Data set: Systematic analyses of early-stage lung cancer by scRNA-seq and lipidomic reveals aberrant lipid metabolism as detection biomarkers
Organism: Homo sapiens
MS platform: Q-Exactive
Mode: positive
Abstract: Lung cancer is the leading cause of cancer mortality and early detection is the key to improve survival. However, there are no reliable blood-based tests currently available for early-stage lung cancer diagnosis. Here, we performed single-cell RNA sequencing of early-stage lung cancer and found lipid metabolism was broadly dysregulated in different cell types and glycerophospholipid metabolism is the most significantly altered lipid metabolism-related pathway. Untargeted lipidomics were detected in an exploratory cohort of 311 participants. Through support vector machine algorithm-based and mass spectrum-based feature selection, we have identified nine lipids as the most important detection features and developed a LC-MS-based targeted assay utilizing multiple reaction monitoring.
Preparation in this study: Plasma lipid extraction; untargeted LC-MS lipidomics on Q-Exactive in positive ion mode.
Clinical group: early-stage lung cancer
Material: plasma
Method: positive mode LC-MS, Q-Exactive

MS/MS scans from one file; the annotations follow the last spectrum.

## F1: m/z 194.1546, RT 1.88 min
58.0660:8[C3H8N+] 67.0551:2[C5H7+] 89.0605:3 91.0548:4[C7H7+] 91.9329:2 93.0703:2[C7H9+] 105.0703:3[C8H9+ (C4H11NO lost)] 107.0496:2[C7H7O+ (C5H13N lost)] 107.0860:34[C8H11+ (C4H9NO lost)] 119.0861:2[C9H11+ (C3H9NO lost)] 121.1016:3[C9H13+ (C3H7NO lost)] 133.1014:2[C10H13+ (C2H7NO lost)] 135.0444:32 135.0807:25[C9H11O+ (C3H9N lost)] 135.1170:6[C10H15+ (C2H5NO lost)] 136.0478:2 137.0962:3[C9H13O+ (C3H7N lost)] 148.1122:2[C10H14N+ (C2H6O lost)] 149.1326:2[C11H17+ (CH3NO lost)] 159.1171:5[C12H15+ (H2O + NH3 lost)] 177.1273:3[C12H17O+ (NH3 lost)] 194.1542:100[C12H20NO+ precursor]
## F2: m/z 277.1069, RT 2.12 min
69.0342:4[C4H5O+] 81.0342:18 97.0291:3[C5H5O2+] 99.0446:15[C5H7O2+] 109.0289:10 127.0392:19[C6H7O3+] 133.0652:100[C9H9O+] 134.0685:4 151.0756:2[C9H11O2+] 183.0420:2 261.0288:2 277.1074:26[C15H17O5+ precursor]
## F3: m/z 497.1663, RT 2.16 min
57.0708:100[C4H9+] 71.0863:10[C5H11+] 83.0499:29[C5H7O+] 83.0610:10[C4H7N2+] 97.0055:41 189.0314:78 197.0579:33 241.0621:12 245.0939:56 301.1558:10 323.1394:13 358.1089:14[C15H21NO7P+] 360.1059:29 396.0827:17[C15H20NNaO8P+] 401.2091:25[C20H30N2NaO5+ (HO4P lost)] 406.0693:10 406.1905:10 419.2192:24 437.1938:25 442.1670:10[C20H29NO8P+ (H2NNaO lost)] 444.1637:21[C17H30N2NaO8P+•] 480.1396:48[C20H28NNaO9P+ (NH3 lost)]
## F4: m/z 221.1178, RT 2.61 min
57.0707:11[C4H9+] 58.0661:7 91.0549:6[C7H7+] 91.9306:6 98.9760:55 116.9865:46 119.0499:15[C8H7O+] 134.9969:29 135.0332:9 137.0599:15[C8H9O2+ (C5H8O lost)] 140.0022:6 158.0127:15 161.0963:100[C11H13O+ (C2H4O2 lost)] 162.0997:7 163.0391:7[C9H7O3+ (C4H10 lost)] 164.1073:35 165.0549:71[C9H9O3+ (C4H8 lost)] 175.1119:28[C12H15O+ (CH2O2 lost)] 178.1224:7 179.1069:58[C11H15O2+ (C2H2O lost)] 203.1072:28[C13H15O2+ (H2O lost)] 221.1174:63[C13H17O3+ precursor]
## F5: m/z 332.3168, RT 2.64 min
57.0707:3 70.0659:20 71.0863:4[C5H11+] 74.9675:2 80.9487:3 88.0764:42 91.9309:4 102.0919:34 103.0394:26[C4H7O3+] 113.1178:3 130.0555:3 256.2638:100[C16H34NO+ (C3H8O2 lost)] 257.2667:10 270.2793:31[C17H36NO+ (C2H6O2 lost)] 332.3167:70[C19H42NO3+ precursor]
## F6: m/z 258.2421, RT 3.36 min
57.0709:3 59.0614:3 62.0612:3 71.0866:3 72.0452:2 91.9317:2 98.9763:2 106.0657:3 116.9872:2 129.0190:6 176.0237:2 198.1856:100[C12H24NO+ (C3H8O lost)] 199.1892:7 215.1304:2 218.1539:10 230.2481:28[C14H32NO+ (CO lost)] 240.2318:12[C15H30NO+ (H2O lost)] 258.2440:21[C15H32NO2+ precursor]
## F7: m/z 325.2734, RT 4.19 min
55.0551:6[C4H7+] 59.0503:6[C3H7O+] 67.0551:74[C5H7+] 69.0706:35[C5H9+] 79.0553:9[C6H7+] 81.0706:100[C6H9+] 83.0864:10[C6H11+] 85.0654:15[C5H9O+] 91.9305:40 93.0711:22[C7H9+] 95.0862:84[C7H11+] 107.0863:11[C8H11+] 109.1017:35[C8H13+] 119.0860:8[C9H11+] 121.1020:6[C9H13+] 123.1173:11[C9H15+] 137.1326:8[C10H17+] 141.1285:8[C9H17O+] 147.1173:11[C11H15+] 284.2958:6 293.2485:54[C19H33O2+ (CH4O lost)] 325.2747:34[C20H37O3+ precursor]
## F8: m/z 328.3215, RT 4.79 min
57.0708:4[C4H9+] 59.0612:2 71.0863:4 86.0608:14[C4H8NO+] 98.9848:4 100.0763:29[C5H10NO+] 129.0185:7 157.0134:2 310.3106:100[C20H40NO+ (H2O lost)] 311.3136:15 328.3212:52[C20H42NO2+ precursor]

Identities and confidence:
F1 (194.1546): Composition C12H20NO+; not identified further.
F2 (277.1069): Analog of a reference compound (CCc1ccc(C(=O)Oc2coc(CO)cc2=O)cc1); mass difference +2.0157, +H2. That gives C15H16O5 ([M+H]+). Treat the relationship as a lead only.
F3 (497.1663): Formula C20H31N2O9P ([M+Na]+), rings plus double bonds: 7. No structure assigned.
F4 (221.1178): Composition C13H17O3+; not identified further.
F5 (332.3168): Composition C19H42NO3+; not identified further.
F6 (258.2421): C15H32NO2+; most likely C15H31NO2 as [M+H]+. No structure assigned. Estimated probability 0.96.
F7 (325.2734): Composition C20H37O3+; not identified further. Estimated probability 0.99.
F8 (328.3215): C20H42NO2+; most likely C20H41NO2 as [M+H]+. No structure assigned.
